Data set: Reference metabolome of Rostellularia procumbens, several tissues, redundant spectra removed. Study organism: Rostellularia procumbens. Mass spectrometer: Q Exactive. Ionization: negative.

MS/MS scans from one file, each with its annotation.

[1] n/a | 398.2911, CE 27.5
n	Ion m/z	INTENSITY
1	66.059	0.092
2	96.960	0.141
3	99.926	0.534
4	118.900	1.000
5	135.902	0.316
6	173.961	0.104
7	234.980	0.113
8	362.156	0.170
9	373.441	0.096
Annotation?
No confident match or formula.

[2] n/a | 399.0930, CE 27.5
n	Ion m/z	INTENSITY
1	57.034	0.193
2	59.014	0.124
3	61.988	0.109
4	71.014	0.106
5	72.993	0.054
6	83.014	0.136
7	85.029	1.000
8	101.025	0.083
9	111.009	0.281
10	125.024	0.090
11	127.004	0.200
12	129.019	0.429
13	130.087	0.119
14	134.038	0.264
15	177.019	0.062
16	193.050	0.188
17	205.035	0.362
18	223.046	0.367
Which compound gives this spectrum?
The ion is C17H19O11-.
Fragment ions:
- m/z 223.046 C7H11O8-
- m/z 205.035 C7H9O7-
- m/z 193.050 C10H9O4-
- m/z 177.019 C9H5O4-
- m/z 134.038 C8H6O2-•
- m/z 129.019 C5H5O4-
- m/z 127.004 C5H3O4-
- m/z 125.024 C6H5O3-
- m/z 111.009 C5H3O3-
- m/z 101.025 C4H5O3-
- m/z 85.029 C4H5O2-
- m/z 83.014 C4H3O2-
- m/z 72.993 C2HO3-
- m/z 71.014 C3H3O2-
- m/z 59.014 C2H3O2-
- m/z 57.034 C3H5O-

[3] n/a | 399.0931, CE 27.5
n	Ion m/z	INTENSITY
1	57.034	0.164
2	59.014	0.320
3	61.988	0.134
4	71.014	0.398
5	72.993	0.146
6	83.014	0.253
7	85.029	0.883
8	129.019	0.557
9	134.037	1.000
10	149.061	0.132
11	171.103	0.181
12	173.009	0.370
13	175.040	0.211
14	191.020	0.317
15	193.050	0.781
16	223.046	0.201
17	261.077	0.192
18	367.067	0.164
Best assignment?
The ion is C17H19O11-.
Fragment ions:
- m/z 367.067 C16H15O10- (CH4O lost)
- m/z 261.077 C14H13O5-
- m/z 223.046 C7H11O8-
- m/z 193.050 C10H9O4-
- m/z 191.020 C6H7O7-
- m/z 175.040 C10H7O3-
- m/z 173.009 C6H5O6-
- m/z 171.103 C9H15O3-
- m/z 149.061 C9H9O2-
- m/z 134.037 C8H6O2-•
- m/z 129.019 C5H5O4-
- m/z 85.029 C4H5O2-
- m/z 83.014 C4H3O2-
- m/z 72.993 C2HO3-
- m/z 71.014 C3H3O2-
- m/z 59.014 C2H3O2-
- m/z 57.034 C3H5O-

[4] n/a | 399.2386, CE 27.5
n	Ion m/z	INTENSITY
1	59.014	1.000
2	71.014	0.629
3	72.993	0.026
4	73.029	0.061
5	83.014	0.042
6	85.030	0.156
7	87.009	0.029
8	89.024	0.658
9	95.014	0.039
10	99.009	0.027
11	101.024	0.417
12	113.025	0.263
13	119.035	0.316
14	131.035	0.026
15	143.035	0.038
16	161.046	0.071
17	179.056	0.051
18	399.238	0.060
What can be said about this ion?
C21H35O7-; most likely C21H36O7 as [M-H]-. No structure assigned. Class: Prenol lipids.
Fragment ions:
- m/z 399.238 C21H35O7- (precursor)
- m/z 179.056 C6H11O6-
- m/z 161.046 C6H9O5-
- m/z 119.035 C4H7O4-
- m/z 113.025 C5H5O3-
- m/z 101.024 C4H5O3-
- m/z 89.024 C3H5O3-
- m/z 85.030 C4H5O2-
- m/z 83.014 C4H3O2-
- m/z 73.029 C3H5O2-
- m/z 71.014 C3H3O2-
- m/z 59.014 C2H3O2-

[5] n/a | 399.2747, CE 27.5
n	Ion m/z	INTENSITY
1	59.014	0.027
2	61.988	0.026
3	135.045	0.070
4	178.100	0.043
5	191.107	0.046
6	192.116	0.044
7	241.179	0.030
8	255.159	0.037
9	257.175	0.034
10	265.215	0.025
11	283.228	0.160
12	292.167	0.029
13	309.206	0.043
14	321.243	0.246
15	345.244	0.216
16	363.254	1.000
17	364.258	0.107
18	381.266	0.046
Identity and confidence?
Tentative composition C22H39O6-.
Fragment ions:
- m/z 381.266 C22H37O5- (H2O lost)
- m/z 363.254 C22H35O4- (2 H2O lost)
- m/z 345.244 C22H33O3- (3 H2O lost)
- m/z 321.243 C20H33O3- (C2H6O3 lost)
- m/z 283.228 C17H31O3-
- m/z 191.107 C12H15O2-
- m/z 135.045 C8H7O2-

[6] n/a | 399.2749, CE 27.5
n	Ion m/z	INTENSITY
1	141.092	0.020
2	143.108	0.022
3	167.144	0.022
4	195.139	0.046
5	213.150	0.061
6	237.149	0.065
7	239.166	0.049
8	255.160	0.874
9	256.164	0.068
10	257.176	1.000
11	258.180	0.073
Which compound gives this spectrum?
The ion is C22H39O6-.
Fragment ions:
- m/z 257.176 C14H25O4-
- m/z 255.160 C14H23O4-
- m/z 239.166 C14H23O3-
- m/z 237.149 C14H21O3-
- m/z 213.150 C12H21O3-
- m/z 195.139 C12H19O2-

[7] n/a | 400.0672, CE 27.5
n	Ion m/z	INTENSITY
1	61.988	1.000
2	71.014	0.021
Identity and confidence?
Precursor ion composition C19H14NO9-; no structure assigned.

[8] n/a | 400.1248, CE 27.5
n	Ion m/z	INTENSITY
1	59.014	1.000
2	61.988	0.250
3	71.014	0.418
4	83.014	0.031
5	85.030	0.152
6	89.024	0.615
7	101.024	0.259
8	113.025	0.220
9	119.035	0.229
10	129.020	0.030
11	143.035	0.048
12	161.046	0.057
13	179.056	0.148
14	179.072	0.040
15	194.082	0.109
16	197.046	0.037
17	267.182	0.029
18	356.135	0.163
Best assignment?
Formula only (level 4): ion C17H22NO10-; adduct uncertain.
Fragment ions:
- m/z 356.135 C16H22NO8- (CO2 lost)
- m/z 194.082 C10H12NO3-
- m/z 179.072 C10H11O3-
- m/z 179.056 C6H11O6-
- m/z 161.046 C6H9O5-
- m/z 143.035 C6H7O4-
- m/z 119.035 C4H7O4-
- m/z 113.025 C5H5O3-
- m/z 101.024 C4H5O3-
- m/z 89.024 C3H5O3-
- m/z 85.030 C4H5O2-
- m/z 71.014 C3H3O2-
- m/z 59.014 C2H3O2-

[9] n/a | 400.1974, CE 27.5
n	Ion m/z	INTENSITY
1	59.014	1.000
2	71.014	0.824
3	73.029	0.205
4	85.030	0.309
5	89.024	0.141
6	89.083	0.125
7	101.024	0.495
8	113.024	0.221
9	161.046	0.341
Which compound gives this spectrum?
The ion is C19H30NO8-.
Fragment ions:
- m/z 161.046 C6H9O5-
- m/z 113.024 C5H5O3-
- m/z 101.024 C4H5O3-
- m/z 89.024 C3H5O3-
- m/z 85.030 C4H5O2-
- m/z 73.029 C3H5O2-
- m/z 71.014 C3H3O2-
- m/z 59.014 C2H3O2-

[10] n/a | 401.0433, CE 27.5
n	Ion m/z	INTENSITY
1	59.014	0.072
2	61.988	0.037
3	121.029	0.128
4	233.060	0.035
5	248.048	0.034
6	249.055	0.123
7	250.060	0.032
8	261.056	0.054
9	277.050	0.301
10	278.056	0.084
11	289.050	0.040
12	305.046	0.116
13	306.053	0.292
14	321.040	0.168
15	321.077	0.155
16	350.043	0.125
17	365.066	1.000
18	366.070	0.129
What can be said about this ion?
C20H14ClO7-; most likely C20H14O7 as [M+Cl]-. No structure assigned.
Fragment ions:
- m/z 365.066 C20H13O7- (HCl lost)
- m/z 321.077 C19H13O5- (CHClO2 lost)
- m/z 306.053 C18H10O5-•
- m/z 277.050 C17H9O4-
- m/z 261.056 C17H9O3-
- m/z 249.055 C16H9O3-
- m/z 121.029 C7H5O2-
- m/z 59.014 C2H3O2-

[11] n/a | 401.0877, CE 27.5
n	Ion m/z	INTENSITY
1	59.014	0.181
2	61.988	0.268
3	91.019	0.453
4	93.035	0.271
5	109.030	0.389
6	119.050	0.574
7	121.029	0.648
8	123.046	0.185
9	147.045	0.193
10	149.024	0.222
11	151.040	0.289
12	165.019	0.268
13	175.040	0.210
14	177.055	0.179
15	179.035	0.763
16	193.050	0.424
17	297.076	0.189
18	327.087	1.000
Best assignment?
The ion is C20H17O9-.
Fragment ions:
- m/z 327.087 C18H15O6- (C2H2O3 lost)
- m/z 297.076 C17H13O5-
- m/z 193.050 C10H9O4-
- m/z 179.035 C9H7O4-
- m/z 177.055 C10H9O3-
- m/z 175.040 C10H7O3-
- m/z 165.019 C8H5O4-
- m/z 151.040 C8H7O3-
- m/z 149.024 C8H5O3-
- m/z 147.045 C9H7O2-
- m/z 123.046 C7H7O2-
- m/z 121.029 C7H5O2-
- m/z 119.050 C8H7O-
- m/z 109.030 C6H5O2-
- m/z 93.035 C6H5O-
- m/z 59.014 C2H3O2-

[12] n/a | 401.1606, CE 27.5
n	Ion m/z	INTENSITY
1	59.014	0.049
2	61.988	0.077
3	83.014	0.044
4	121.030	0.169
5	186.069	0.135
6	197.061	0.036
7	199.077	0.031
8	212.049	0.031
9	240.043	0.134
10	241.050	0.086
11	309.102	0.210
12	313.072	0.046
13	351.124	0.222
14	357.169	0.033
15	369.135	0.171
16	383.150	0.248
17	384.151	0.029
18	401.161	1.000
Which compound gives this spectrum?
The ion is C22H25O7-.
Fragment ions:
- m/z 401.161 C22H25O7- (precursor)
- m/z 383.150 C22H23O6- (H2O lost)
- m/z 369.135 C21H21O6- (CH4O lost)
- m/z 351.124 C21H19O5- (CH6O2 lost)
- m/z 313.072 C17H13O6- (C5H12O lost)
- m/z 241.050 C14H9O4-
- m/z 240.043 C14H8O4-•
- m/z 212.049 C13H8O3-•
- m/z 199.077 C13H11O2-
- m/z 197.061 C13H9O2-
- m/z 186.069 C12H10O2-•
- m/z 121.030 C7H5O2-
- m/z 83.014 C4H3O2-
- m/z 59.014 C2H3O2-

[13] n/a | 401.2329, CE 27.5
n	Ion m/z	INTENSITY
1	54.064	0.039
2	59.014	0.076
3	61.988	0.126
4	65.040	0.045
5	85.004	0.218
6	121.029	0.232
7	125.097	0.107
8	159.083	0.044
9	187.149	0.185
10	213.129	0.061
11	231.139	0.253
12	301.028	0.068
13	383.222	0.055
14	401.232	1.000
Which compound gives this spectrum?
The ion is C24H33O5-.
Fragment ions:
- m/z 401.232 C24H33O5- (precursor)
- m/z 383.222 C24H31O4- (H2O lost)
- m/z 231.139 C15H19O2-
- m/z 213.129 C15H17O-
- m/z 187.149 C14H19-
- m/z 125.097 C8H13O-
- m/z 121.029 C7H5O2-
- m/z 65.040 C5H5-
- m/z 59.014 C2H3O2-

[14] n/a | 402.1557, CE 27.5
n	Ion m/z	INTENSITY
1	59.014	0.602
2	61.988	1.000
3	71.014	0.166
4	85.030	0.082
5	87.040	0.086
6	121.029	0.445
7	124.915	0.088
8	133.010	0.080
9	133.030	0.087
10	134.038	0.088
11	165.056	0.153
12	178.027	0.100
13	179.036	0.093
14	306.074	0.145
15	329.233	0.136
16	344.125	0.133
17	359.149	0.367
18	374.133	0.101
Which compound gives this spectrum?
The ion is C21H24NO7-.
Fragment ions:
- m/z 359.149 C20H23O6- (HNCO lost)
- m/z 179.036 C9H7O4-
- m/z 178.027 C9H6O4-•
- m/z 165.056 C9H9O3-
- m/z 133.030 C8H5O2-
- m/z 121.029 C7H5O2-
- m/z 85.030 C4H5O2-
- m/z 71.014 C3H3O2-
- m/z 59.014 C2H3O2-

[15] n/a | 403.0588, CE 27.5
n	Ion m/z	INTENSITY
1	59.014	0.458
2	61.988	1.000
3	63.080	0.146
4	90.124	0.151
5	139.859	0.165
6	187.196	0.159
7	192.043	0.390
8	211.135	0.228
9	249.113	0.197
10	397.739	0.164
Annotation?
Not annotated.

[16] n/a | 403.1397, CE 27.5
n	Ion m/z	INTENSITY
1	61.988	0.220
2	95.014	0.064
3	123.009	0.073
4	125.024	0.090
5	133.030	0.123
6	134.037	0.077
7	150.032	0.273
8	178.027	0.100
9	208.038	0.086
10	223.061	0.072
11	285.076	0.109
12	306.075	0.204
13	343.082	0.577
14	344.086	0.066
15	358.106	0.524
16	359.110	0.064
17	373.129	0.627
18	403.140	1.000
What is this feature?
The ion is C21H23O8-.
Fragment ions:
- m/z 403.140 C21H23O8- (precursor)
- m/z 373.129 C20H21O7- (CH2O lost)
- m/z 358.106 C19H18O7-•
- m/z 343.082 C18H15O7- (C3H8O lost)
- m/z 306.075 C15H14O7-•
- m/z 285.076 C16H13O5-
- m/z 223.061 C11H11O5-
- m/z 208.038 C10H8O5-•
- m/z 178.027 C9H6O4-•
- m/z 150.032 C8H6O3-•
- m/z 134.037 C8H6O2-•
- m/z 133.030 C8H5O2-
- m/z 125.024 C6H5O3-
- m/z 95.014 C5H3O2-

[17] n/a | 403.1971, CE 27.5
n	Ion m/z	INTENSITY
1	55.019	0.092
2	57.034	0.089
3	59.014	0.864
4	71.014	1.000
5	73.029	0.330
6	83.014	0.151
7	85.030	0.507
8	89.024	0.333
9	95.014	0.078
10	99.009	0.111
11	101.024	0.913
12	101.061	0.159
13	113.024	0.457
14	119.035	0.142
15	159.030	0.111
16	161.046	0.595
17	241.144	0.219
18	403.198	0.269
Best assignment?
The ion is C19H31O9-.
Fragment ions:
- m/z 403.198 C19H31O9- (precursor)
- m/z 241.144 C13H21O4-
- m/z 161.046 C6H9O5-
- m/z 159.030 C6H7O5-
- m/z 119.035 C4H7O4-
- m/z 113.024 C5H5O3-
- m/z 101.061 C5H9O2-
- m/z 101.024 C4H5O3-
- m/z 99.009 C4H3O3-
- m/z 95.014 C5H3O2-
- m/z 89.024 C3H5O3-
- m/z 85.030 C4H5O2-
- m/z 83.014 C4H3O2-
- m/z 73.029 C3H5O2-
- m/z 71.014 C3H3O2-
- m/z 59.014 C2H3O2-
- m/z 57.034 C3H5O-
- m/z 55.019 C3H3O-

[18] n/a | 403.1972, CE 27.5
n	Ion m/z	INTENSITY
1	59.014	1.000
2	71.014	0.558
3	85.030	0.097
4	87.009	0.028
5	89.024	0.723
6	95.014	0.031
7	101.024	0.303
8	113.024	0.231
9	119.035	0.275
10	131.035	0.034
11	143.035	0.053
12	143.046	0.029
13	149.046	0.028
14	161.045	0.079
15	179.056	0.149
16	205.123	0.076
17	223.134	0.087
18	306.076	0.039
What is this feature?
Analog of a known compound (CC1=C(COC2OC(CO)C(O)C(O)C2O)C(C(CO)C(=O)O)CC1); mass difference +42.0470, +C3H6. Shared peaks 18, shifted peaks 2. So [M-H]- of C19H32O9.
Fragment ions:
- m/z 223.134 C13H19O3-
- m/z 205.123 C13H17O2-
- m/z 179.056 C6H11O6-
- m/z 161.045 C6H9O5-
- m/z 149.046 C5H9O5-
- m/z 143.035 C6H7O4-
- m/z 131.035 C5H7O4-
- m/z 119.035 C4H7O4-
- m/z 113.024 C5H5O3-
- m/z 101.024 C4H5O3-
- m/z 95.014 C5H3O2-
- m/z 89.024 C3H5O3-
- m/z 87.009 C3H3O3-
- m/z 85.030 C4H5O2-
- m/z 71.014 C3H3O2-
- m/z 59.014 C2H3O2-

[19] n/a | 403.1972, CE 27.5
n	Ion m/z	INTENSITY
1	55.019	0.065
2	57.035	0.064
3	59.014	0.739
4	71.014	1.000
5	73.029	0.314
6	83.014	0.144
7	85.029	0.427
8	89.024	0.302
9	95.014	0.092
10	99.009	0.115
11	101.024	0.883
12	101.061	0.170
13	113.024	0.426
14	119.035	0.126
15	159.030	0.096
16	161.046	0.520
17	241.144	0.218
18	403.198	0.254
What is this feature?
The ion is C19H31O9-.
Fragment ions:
- m/z 403.198 C19H31O9- (precursor)
- m/z 241.144 C13H21O4-
- m/z 161.046 C6H9O5-
- m/z 159.030 C6H7O5-
- m/z 119.035 C4H7O4-
- m/z 113.024 C5H5O3-
- m/z 101.061 C5H9O2-
- m/z 101.024 C4H5O3-
- m/z 99.009 C4H3O3-
- m/z 95.014 C5H3O2-
- m/z 89.024 C3H5O3-
- m/z 85.029 C4H5O2-
- m/z 83.014 C4H3O2-
- m/z 73.029 C3H5O2-
- m/z 71.014 C3H3O2-
- m/z 59.014 C2H3O2-
- m/z 57.035 C3H5O-
- m/z 55.019 C3H3O-

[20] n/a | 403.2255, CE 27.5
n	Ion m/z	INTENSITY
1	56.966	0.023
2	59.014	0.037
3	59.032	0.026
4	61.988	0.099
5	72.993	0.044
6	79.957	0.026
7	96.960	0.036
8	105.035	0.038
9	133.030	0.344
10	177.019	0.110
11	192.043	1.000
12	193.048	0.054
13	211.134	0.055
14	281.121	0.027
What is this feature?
No confident match or formula.

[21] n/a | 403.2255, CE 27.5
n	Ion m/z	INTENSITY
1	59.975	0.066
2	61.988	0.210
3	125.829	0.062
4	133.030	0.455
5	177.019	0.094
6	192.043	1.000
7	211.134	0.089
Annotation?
No annotation.

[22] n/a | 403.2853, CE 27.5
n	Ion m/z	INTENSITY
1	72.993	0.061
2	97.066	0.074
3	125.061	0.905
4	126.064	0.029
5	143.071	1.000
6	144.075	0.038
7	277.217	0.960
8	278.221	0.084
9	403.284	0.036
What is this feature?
The ion is C25H39O4-.
Fragment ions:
- m/z 403.284 C25H39O4- (precursor)
- m/z 277.217 C18H29O2-
- m/z 143.071 C7H11O3-
- m/z 125.061 C7H9O2-
- m/z 97.066 C6H9O-
- m/z 72.993 C2HO3-

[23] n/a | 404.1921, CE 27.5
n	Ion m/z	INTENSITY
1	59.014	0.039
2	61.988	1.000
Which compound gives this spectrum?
Level 4: C18H30NO9-.

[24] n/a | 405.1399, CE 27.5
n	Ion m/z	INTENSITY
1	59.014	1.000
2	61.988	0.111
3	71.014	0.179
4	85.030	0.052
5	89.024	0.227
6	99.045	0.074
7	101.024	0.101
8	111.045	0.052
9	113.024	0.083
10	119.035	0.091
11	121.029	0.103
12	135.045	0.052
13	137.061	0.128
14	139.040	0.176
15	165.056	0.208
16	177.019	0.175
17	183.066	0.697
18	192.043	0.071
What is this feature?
The ion is C17H25O11-. Class: Prenol lipids.
Fragment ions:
- m/z 183.066 C9H11O4-
- m/z 177.019 C9H5O4-
- m/z 165.056 C9H9O3-
- m/z 139.040 C7H7O3-
- m/z 137.061 C8H9O2-
- m/z 135.045 C8H7O2-
- m/z 121.029 C7H5O2-
- m/z 119.035 C4H7O4-
- m/z 113.024 C5H5O3-
- m/z 111.045 C6H7O2-
- m/z 101.024 C4H5O3-
- m/z 99.045 C5H7O2-
- m/z 89.024 C3H5O3-
- m/z 85.030 C4H5O2-
- m/z 71.014 C3H3O2-
- m/z 59.014 C2H3O2-

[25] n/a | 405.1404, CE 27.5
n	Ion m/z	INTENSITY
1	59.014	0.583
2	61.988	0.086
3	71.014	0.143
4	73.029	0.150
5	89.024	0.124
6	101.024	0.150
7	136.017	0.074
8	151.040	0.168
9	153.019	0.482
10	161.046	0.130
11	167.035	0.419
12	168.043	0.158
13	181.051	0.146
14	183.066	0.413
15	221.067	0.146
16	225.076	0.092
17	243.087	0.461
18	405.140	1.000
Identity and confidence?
The ion is C17H25O11-.
Fragment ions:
- m/z 405.140 C17H25O11- (precursor)
- m/z 243.087 C11H15O6-
- m/z 225.076 C11H13O5-
- m/z 221.067 C8H13O7-
- m/z 183.066 C9H11O4-
- m/z 181.051 C9H9O4-
- m/z 168.043 C8H8O4-•
- m/z 167.035 C8H7O4-
- m/z 161.046 C6H9O5-
- m/z 153.019 C7H5O4-
- m/z 151.040 C8H7O3-
- m/z 136.017 C7H4O3-•
- m/z 101.024 C4H5O3-
- m/z 89.024 C3H5O3-
- m/z 73.029 C3H5O2-
- m/z 71.014 C3H3O2-
- m/z 59.014 C2H3O2-

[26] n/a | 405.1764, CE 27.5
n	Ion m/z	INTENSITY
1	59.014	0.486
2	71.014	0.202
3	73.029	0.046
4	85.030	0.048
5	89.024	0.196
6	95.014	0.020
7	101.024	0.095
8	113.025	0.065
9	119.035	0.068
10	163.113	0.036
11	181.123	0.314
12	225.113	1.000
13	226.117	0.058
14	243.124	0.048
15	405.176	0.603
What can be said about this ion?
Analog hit: 12:4+3O fatty acyl hexoside | O=C(O)CC1CCC(=O)C1CC=CCCOC1OC(CO)C(O)C(O)C1O | [M-H]- | delta +18.0106 | +H2O. 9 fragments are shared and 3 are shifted. Ion formula C18H29O10-. Probably water added: a hydrated form, or a less dehydrated ion of the same compound; the site is not known. Treat the relationship as a lead only.
Fragment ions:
- m/z 405.176 C18H29O10- (precursor)
- m/z 225.113 C12H17O4-
- m/z 181.123 C11H17O2-
- m/z 163.113 C11H15O-
- m/z 119.035 C4H7O4-
- m/z 113.025 C5H5O3-
- m/z 101.024 C4H5O3-
- m/z 95.014 C5H3O2-
- m/z 89.024 C3H5O3-
- m/z 85.030 C4H5O2-
- m/z 73.029 C3H5O2-
- m/z 71.014 C3H3O2-
- m/z 59.014 C2H3O2-

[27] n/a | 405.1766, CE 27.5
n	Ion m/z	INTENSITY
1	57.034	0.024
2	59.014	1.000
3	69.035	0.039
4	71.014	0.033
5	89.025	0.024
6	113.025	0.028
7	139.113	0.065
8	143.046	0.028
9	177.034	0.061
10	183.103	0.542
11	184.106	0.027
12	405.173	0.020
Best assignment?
The ion is C18H29O10-.
Fragment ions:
- m/z 405.173 C18H29O10- (precursor)
- m/z 183.103 C10H15O3-
- m/z 139.113 C9H15O-
- m/z 59.014 C2H3O2-

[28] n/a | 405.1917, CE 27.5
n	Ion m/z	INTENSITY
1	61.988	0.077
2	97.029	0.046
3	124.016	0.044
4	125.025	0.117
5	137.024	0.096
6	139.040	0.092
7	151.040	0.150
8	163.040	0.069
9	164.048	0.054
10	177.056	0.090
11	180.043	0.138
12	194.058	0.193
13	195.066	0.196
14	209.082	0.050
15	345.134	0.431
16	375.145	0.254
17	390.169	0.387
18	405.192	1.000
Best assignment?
The ion is C22H29O7-. Class: Dibenzylbutane lignans.
Fragment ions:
- m/z 405.192 C22H29O7- (precursor)
- m/z 390.169 C21H26O7-•
- m/z 375.145 C20H23O7- (C2H6 lost)
- m/z 345.134 C19H21O6- (C3H8O lost)
- m/z 209.082 C11H13O4-
- m/z 195.066 C10H11O4-
- m/z 194.058 C10H10O4-•
- m/z 180.043 C9H8O4-•
- m/z 177.056 C10H9O3-
- m/z 164.048 C9H8O3-•
- m/z 163.040 C9H7O3-
- m/z 151.040 C8H7O3-
- m/z 139.040 C7H7O3-
- m/z 137.024 C7H5O3-
- m/z 125.025 C6H5O3-
- m/z 124.016 C6H4O3-•
- m/z 97.029 C5H5O2-

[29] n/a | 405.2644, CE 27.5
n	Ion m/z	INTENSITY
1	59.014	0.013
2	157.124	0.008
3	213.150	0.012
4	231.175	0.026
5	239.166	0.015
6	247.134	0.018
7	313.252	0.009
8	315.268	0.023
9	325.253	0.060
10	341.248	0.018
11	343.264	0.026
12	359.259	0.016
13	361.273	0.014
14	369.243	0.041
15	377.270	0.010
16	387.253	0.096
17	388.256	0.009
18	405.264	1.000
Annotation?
The ion is C24H37O5-. Class: Steroids and steroid derivatives.
Fragment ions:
- m/z 405.264 C24H37O5- (precursor)
- m/z 387.253 C24H35O4- (H2O lost)
- m/z 377.270 C23H37O4- (CO lost)
- m/z 369.243 C24H33O3- (2 H2O lost)
- m/z 359.259 C23H35O3- (CH2O2 lost)
- m/z 343.264 C23H35O2- (CH2O3 lost)
- m/z 341.248 C23H33O2- (CH2O2 + H2O lost)
- m/z 325.253 C23H33O- (CH4O4 lost)
- m/z 247.134 C15H19O3-
- m/z 239.166 C14H23O3-
- m/z 231.175 C16H23O-
- m/z 213.150 C12H21O3-
- m/z 157.124 C9H17O2-
- m/z 59.014 C2H3O2-
